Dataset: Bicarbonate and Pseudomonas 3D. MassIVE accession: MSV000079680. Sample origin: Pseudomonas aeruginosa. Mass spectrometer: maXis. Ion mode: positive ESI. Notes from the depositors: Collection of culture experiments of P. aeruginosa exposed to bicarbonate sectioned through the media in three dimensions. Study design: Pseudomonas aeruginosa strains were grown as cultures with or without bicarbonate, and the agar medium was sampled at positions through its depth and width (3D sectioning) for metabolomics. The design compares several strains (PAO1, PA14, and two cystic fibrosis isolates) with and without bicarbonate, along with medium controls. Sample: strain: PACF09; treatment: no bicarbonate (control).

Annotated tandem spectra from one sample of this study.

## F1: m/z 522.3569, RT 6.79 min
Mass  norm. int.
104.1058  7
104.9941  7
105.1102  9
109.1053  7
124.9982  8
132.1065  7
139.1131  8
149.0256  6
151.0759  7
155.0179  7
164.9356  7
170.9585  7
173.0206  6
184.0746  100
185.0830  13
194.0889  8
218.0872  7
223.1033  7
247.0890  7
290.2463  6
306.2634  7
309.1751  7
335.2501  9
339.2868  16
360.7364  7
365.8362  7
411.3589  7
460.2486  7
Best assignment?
LPC 18:1, C26H52NO7P, [M+H]+; lysophosphatidylcholine by its class-specific fragments. Double-bond position and branching are not determined.
Peaks: 104.1058 C5H14NO+; 151.0759 C9H11O2+; 173.0206 C3H10O6P+; 184.0746 C12H10NO+; 185.0830 C12H11NO+•; 306.2634 C16H36NO4+; 339.2868 C21H39O3+

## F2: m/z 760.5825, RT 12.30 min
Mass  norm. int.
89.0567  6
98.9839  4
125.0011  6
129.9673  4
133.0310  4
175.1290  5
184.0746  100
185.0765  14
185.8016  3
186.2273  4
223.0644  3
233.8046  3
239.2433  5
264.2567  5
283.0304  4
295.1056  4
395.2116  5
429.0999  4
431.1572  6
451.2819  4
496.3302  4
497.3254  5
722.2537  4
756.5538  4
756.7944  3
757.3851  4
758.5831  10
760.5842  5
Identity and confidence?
Lipid: PC 34:1 (C42H82NO8P, [M+H]+). Only the total of carbons and double bonds is known.
Peaks: 98.9839 H4O4P+; 184.0746 C12H10NO+; 497.3254 C24H50O8P+; 760.5842 C42H83NO8P+ (precursor)

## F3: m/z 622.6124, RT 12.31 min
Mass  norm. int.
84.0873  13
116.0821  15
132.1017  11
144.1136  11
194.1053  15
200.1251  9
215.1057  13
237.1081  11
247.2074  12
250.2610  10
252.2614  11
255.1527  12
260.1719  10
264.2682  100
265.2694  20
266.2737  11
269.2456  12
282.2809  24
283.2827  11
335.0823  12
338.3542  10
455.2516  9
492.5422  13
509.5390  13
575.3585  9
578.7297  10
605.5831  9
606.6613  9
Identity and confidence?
ceramide; Cer 18:1;O2/22:0; C40H79NO3; [M+H]+.
Peaks: 132.1017 C6H14NO2+; 264.2682 C18H34N+; 269.2456 C17H33O2+; 282.2809 C18H36NO+; 605.5831 C40H77O3+ (NH3 lost)

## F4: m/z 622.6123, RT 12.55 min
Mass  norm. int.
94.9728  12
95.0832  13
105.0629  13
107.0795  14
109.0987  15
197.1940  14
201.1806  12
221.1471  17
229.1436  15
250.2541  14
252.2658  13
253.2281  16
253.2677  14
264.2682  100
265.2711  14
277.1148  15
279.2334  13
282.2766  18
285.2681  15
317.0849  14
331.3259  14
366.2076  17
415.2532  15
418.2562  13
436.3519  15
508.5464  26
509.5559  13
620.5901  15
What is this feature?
Lipid: Cer 18:1;O2/22:0 (C40H79NO3, [M+H]+).
Peaks: 250.2541 C17H32N+; 264.2682 C18H34N+; 279.2334 C18H31O2+; 282.2766 C18H36NO+; 508.5464 C34H70NO+
